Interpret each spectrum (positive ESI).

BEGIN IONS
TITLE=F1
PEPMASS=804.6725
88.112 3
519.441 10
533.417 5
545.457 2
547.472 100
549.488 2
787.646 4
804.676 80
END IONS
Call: No annotation. Eluted at 9.0 min.

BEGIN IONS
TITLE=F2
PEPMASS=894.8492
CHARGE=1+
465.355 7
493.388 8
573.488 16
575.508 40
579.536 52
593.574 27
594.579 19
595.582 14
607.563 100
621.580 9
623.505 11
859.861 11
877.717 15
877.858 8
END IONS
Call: Composition C56H112NO6+; not identified further. Likely class: Glycerolipids. Confidence 0.98. Eluted at 11.2 min.
Annotated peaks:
  465.355 = C28H49O5+
  579.536 = C37H71O4+
  594.579 = C38H76NO3+
  607.563 = C39H75O4+
  621.580 = C40H77O4+

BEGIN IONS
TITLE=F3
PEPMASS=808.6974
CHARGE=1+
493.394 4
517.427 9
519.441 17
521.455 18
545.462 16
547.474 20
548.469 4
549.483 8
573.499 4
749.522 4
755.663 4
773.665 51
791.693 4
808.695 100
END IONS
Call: Composition C49H94NO7+; not identified further. Likely class: Glycerolipids. Confidence 0.92. Eluted at 8.4 min.
Annotated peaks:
  519.441 = C33H59O4+
  521.455 = C33H61O4+
  547.474 = C35H63O4+
  548.469 = C34H62NO4+
  549.483 = C35H65O4+
  773.665 = C49H89O6+ (loss of H2O + NH3)
  808.695 = C49H94NO7+ precursor

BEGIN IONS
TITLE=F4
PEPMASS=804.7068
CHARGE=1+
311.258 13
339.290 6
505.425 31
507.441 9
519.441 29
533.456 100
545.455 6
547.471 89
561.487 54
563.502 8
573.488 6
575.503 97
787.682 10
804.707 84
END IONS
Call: Lipid: TG 47:3 (C50H90O6, [M+NH4]+). Only the total of carbons and double bonds is known. Eluted at 9.8 min.
Annotated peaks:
  311.258 = C19H35O3+
  339.290 = C21H39O3+
  505.425 = C32H57O4+
  507.441 = C32H59O4+
  519.441 = C33H59O4+
  533.456 = C34H61O4+
  545.455 = C35H61O4+
  547.471 = C35H63O4+
  561.487 = C36H65O4+
  563.502 = C36H67O4+
  573.488 = C37H65O4+
  575.503 = C37H67O4+
  787.682 = C50H91O6+ (loss of NH3)
  804.707 = C50H94NO6+ precursor

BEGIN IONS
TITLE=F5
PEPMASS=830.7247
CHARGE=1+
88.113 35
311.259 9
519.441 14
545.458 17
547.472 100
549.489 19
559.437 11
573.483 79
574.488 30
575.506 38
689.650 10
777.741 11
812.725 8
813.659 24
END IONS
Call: Formula only (level 4): ion C52H96NO6+; adduct uncertain. Eluted at 9.2 min.
Annotated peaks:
  311.259 = C19H35O3+
  519.441 = C33H59O4+
  545.458 = C35H61O4+
  547.472 = C35H63O4+
  549.489 = C35H65O4+
  559.437 = C35H59O5+
  575.506 = C37H67O4+

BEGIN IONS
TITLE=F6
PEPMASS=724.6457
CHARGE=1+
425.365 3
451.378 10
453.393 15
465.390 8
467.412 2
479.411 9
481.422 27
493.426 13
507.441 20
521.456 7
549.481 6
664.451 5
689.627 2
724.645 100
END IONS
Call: Lipid: TG 41:1 (C44H82O6, [M+NH4]+). Eluted at 9.3 min.
Annotated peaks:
  451.378 = C28H51O4+
  453.393 = C28H53O4+
  479.411 = C30H55O4+
  481.422 = C30H57O4+
  493.426 = C31H57O4+
  507.441 = C32H59O4+
  521.456 = C33H61O4+
  724.645 = C44H86NO6+ precursor

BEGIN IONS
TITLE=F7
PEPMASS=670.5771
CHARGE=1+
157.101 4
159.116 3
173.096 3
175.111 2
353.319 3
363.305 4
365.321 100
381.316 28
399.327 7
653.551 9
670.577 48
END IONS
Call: Best formula C43H72O4 as [M+NH4]+; not identified further. Eluted at 9.1 min.
Annotated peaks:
  157.101 = C12H13+
  365.321 = C27H41+
  381.316 = C27H41O+
  399.327 = C27H43O2+
  653.551 = C43H73O4+ (loss of NH3)
  670.577 = C43H76NO4+ precursor

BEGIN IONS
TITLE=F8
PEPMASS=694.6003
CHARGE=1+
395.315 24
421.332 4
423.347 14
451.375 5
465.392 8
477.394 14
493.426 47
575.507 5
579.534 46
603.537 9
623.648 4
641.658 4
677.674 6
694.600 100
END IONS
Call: Level 3: TG 39:2 | C42H76O6 | [M+NH4]+. Eluted at 8.7 min.
Annotated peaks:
  395.315 = C24H43O4+
  421.332 = C26H45O4+
  423.347 = C26H47O4+
  451.375 = C28H51O4+
  465.392 = C29H53O4+
  477.394 = C30H53O4+
  493.426 = C31H57O4+
  575.507 = C40H65NO+•
  579.534 = C37H71O4+ (loss of C5H9NO2)
  694.600 = C42H80NO6+ precursor

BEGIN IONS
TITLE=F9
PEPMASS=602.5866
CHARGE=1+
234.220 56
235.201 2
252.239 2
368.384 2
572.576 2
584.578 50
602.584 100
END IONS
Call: Ion formula probably C40H76NO2+. Confidence 0.73. Eluted at 8.3 min.
Annotated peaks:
  234.220 = C16H28N+
  572.576 = C39H74NO+ (loss of CH2O)
  584.578 = C40H74NO+ (loss of H2O)
  602.584 = C40H76NO2+ precursor

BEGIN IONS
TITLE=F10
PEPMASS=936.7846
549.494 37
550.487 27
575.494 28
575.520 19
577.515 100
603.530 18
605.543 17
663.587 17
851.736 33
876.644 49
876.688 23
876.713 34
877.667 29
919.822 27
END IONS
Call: Unassigned. Eluted at 10.0 min.

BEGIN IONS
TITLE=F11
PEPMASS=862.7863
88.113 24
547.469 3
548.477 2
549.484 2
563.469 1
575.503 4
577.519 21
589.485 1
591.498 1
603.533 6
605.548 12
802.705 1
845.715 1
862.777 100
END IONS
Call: No confident match or formula. Eluted at 9.9 min.

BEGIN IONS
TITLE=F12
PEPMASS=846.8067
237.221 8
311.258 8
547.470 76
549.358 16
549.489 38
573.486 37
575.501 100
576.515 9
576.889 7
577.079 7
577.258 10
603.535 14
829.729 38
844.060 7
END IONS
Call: No confident match or formula. Eluted at 10.1 min.

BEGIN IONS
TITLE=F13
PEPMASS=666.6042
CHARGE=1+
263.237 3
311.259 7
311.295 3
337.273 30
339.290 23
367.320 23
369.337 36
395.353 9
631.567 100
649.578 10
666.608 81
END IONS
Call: [M+NH4]+ of DG 38:2, C41H76O5 (rule-based lipid annotation). Eluted at 8.5 min.
Annotated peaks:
  311.259 = C19H35O3+
  337.273 = C21H37O3+
  339.290 = C21H39O3+
  367.320 = C23H43O3+
  369.337 = C23H45O3+
  395.353 = C25H47O3+
  631.567 = C41H75O4+ (loss of H2O + NH3)
  649.578 = C41H77O5+ (loss of NH3)
  666.608 = C41H80NO5+ precursor

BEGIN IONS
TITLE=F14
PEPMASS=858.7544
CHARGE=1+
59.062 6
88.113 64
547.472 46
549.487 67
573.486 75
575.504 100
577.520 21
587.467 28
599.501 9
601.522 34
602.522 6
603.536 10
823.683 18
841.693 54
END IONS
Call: Composition C54H100NO6+; not identified further. Likely class: Glycerolipids. Confidence 0.98. Eluted at 9.5 min.
Annotated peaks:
  547.472 = C35H63O4+
  549.487 = C35H65O4+
  573.486 = C37H65O4+
  575.504 = C37H67O4+
  577.520 = C37H69O4+
  587.467 = C37H63O5+
  599.501 = C39H67O4+
  601.522 = C39H69O4+
  603.536 = C39H71O4+

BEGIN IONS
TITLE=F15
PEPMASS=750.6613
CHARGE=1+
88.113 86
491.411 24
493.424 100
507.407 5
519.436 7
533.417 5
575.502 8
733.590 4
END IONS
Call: Composition C46H88NO6+; not identified further. Likely class: Glycerolipids. Confidence 0.97. Eluted at 8.5 min.
Annotated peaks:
  491.411 = C31H55O4+
  493.424 = C31H57O4+
  575.502 = C37H67O4+ (loss of C9H21NO2)

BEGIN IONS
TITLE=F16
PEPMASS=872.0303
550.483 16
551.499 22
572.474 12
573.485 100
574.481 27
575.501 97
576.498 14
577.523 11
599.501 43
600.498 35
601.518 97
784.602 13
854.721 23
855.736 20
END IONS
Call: Unknown. Eluted at 10.4 min.

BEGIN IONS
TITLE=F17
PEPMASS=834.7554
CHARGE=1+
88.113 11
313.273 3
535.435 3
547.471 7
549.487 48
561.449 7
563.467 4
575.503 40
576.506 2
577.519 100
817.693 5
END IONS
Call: Composition C52H100NO6+; not identified further. Likely class: Glycerolipids. Confidence 0.99. Eluted at 9.6 min.
Annotated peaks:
  547.471 = C35H63O4+
  549.487 = C35H65O4+
  575.503 = C37H67O4+
  577.519 = C37H69O4+

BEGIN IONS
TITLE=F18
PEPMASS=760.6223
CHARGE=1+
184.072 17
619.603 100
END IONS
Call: Composition C43H87NO7P+; not identified further. Likely class: Glycerophospholipids. Confidence 0.96. Eluted at 8.4 min.
Annotated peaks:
  184.072 = C5H15NO4P+
  619.603 = C41H79O3+ (loss of C2H8NO4P)

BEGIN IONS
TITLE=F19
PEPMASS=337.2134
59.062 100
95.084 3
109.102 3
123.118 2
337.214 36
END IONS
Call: Unassigned. Eluted at 8.6 min.

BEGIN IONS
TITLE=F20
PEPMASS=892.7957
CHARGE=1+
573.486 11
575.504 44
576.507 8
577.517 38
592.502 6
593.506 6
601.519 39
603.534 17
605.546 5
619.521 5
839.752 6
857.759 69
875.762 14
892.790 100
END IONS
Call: Ion C55H106NO7+, likely [M+NH4]+ of C55H102O7; structure open. Likely class: Glycerolipids. Confidence 0.99. Eluted at 9.4 min.
Annotated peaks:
  575.504 = C37H67O4+
  577.517 = C37H69O4+
  603.534 = C39H71O4+
  605.546 = C39H73O4+
  839.752 = C55H99O5+ (loss of 2 H2O + NH3)
  857.759 = C55H101O6+ (loss of H2O + NH3)
  892.790 = C55H106NO7+ precursor

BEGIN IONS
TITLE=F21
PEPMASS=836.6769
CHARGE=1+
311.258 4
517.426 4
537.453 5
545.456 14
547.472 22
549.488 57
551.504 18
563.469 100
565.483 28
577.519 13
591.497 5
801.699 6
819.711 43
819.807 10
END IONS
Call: Composition C53H90NO6+; not identified further. Likely class: Glycerolipids. Confidence 0.92. Eluted at 9.3 min.
Annotated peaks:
  545.456 = C35H61O4+
  547.472 = C35H63O4+
  549.488 = C35H65O4+
  551.504 = C35H67O4+
  565.483 = C35H65O5+
  577.519 = C37H69O4+
  591.497 = C37H67O5+

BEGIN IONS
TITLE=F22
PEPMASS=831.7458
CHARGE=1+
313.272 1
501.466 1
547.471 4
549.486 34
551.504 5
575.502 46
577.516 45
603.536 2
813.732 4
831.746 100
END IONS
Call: Ion C53H99O6+, likely [M+H]+ of C53H98O6; structure open. Likely class: Glycerolipids. Confidence 0.96. Eluted at 10.4 min.
Annotated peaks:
  547.471 = C35H63O4+
  549.486 = C35H65O4+
  551.504 = C35H67O4+
  575.502 = C37H67O4+
  577.516 = C37H69O4+
  813.732 = C53H97O5+ (loss of H2O)
  831.746 = C53H99O6+ precursor

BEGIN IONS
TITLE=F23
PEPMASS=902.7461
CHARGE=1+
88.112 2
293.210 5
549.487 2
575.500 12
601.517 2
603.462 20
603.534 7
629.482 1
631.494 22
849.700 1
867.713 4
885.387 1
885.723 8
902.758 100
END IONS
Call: Composition C55H100NO8+; not identified further. Likely class: Glycerolipids. Confidence 1.00. Eluted at 8.6 min.
Annotated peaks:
  293.210 = C18H29O3+
  549.487 = C35H65O4+
  575.500 = C37H67O4+
  601.517 = C39H69O4+
  603.462 = C37H63O6+
  603.534 = C39H71O4+
  631.494 = C39H67O6+
  849.700 = C55H93O6+ (loss of 2 H2O + NH3)

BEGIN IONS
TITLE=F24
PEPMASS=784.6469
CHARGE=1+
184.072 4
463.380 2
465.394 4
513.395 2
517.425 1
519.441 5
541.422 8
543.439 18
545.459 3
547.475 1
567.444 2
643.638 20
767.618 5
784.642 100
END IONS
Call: Level 3: TG 46:6 | C49H82O6 | [M+NH4]+. Eluted at 9.0 min.
Annotated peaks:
  463.380 = C32H49NO+•
  465.394 = C29H53O4+
  513.395 = C33H53O4+
  517.425 = C33H57O4+
  519.441 = C33H59O4+
  541.422 = C35H57O4+
  543.439 = C35H59O4+
  643.638 = C44H83O2+ (loss of C5H3NO4)
  767.618 = C49H83O6+ (loss of NH3)
  784.642 = C49H86NO6+ precursor

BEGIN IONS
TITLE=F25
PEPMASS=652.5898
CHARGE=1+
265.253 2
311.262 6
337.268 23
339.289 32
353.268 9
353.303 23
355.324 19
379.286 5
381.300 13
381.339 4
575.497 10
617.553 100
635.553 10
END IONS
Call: Lipid: DG 18:1_19:1 (C40H74O5, [M+NH4]+). Eluted at 8.3 min.
Annotated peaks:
  339.289 = C21H39O3+
  353.268 = C21H37O4+
  353.303 = C22H41O3+
  355.324 = C25H41N+•
  381.300 = C23H41O4+
  617.553 = C40H73O4+ (loss of H2O + NH3)

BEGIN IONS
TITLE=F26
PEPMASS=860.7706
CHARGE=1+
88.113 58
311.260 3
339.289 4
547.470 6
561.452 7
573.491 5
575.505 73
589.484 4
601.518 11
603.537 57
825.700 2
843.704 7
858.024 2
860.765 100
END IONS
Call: Composition C54H102NO6+; not identified further. Likely class: Glycerolipids. Confidence 0.97. Eluted at 9.6 min.
Annotated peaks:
  339.289 = C21H39O3+
  547.470 = C35H63O4+
  561.452 = C35H61O5+
  575.505 = C37H67O4+
  589.484 = C37H65O5+
  601.518 = C39H69O4+
  603.537 = C39H71O4+
  860.765 = C54H102NO6+ precursor

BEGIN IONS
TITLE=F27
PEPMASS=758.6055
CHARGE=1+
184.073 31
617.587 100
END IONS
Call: Composition C43H85NO7P+; not identified further. Likely class: Glycerophospholipids. Confidence 0.98. Eluted at 8.1 min.
Annotated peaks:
  184.073 = C5H15NO4P+
  617.587 = C41H77O3+ (loss of C2H8NO4P)

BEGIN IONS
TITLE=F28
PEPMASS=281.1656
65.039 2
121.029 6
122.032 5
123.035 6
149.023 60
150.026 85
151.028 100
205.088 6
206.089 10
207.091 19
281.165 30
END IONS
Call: No annotation. Eluted at 8.9 min.

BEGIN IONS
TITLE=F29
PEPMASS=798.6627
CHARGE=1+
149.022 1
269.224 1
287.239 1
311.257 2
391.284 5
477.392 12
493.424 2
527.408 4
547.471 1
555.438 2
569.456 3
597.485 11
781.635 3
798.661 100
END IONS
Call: triacylglycerol; TG 47:6; C50H84O6; [M+NH4]+. Eluted at 9.2 min.
Annotated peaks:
  149.022 = C8H5O3+
  269.224 = C20H29+
  311.257 = C19H35O3+
  391.284 = C24H39O4+
  477.392 = C30H53O4+
  493.424 = C31H57O4+
  527.408 = C34H55O4+
  547.471 = C35H63O4+
  555.438 = C36H59O4+
  569.456 = C37H61O4+
  597.485 = C39H65O4+
  781.635 = C50H85O6+ (loss of NH3)
  798.661 = C50H88NO6+ precursor

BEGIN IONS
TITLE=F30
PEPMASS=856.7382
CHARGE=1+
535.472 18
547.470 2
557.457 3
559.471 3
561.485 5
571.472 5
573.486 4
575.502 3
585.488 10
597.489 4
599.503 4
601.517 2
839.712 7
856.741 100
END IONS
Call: triacylglycerol; TG 51:5; C54H94O6; [M+NH4]+. Eluted at 9.9 min.
Annotated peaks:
  535.472 = C34H63O4+
  547.470 = C35H63O4+
  557.457 = C36H61O4+
  559.471 = C36H63O4+
  561.485 = C36H65O4+
  571.472 = C37H63O4+
  573.486 = C37H65O4+
  575.502 = C37H67O4+
  585.488 = C38H65O4+
  597.489 = C39H65O4+
  599.503 = C39H67O4+
  601.517 = C39H69O4+
  839.712 = C54H95O6+ (loss of NH3)
  856.741 = C54H98NO6+ precursor

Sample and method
Organism: Aedes albopictus
Treatment: short day photoperiod (8h light:16h dark), diapause
Time: 11 days post-oviposition
Material: eggs
Method: QTOF positive mode
Study: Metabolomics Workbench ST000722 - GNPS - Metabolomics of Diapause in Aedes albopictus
Keywords: Metabolomics Workbench, ST000722, MS analysis
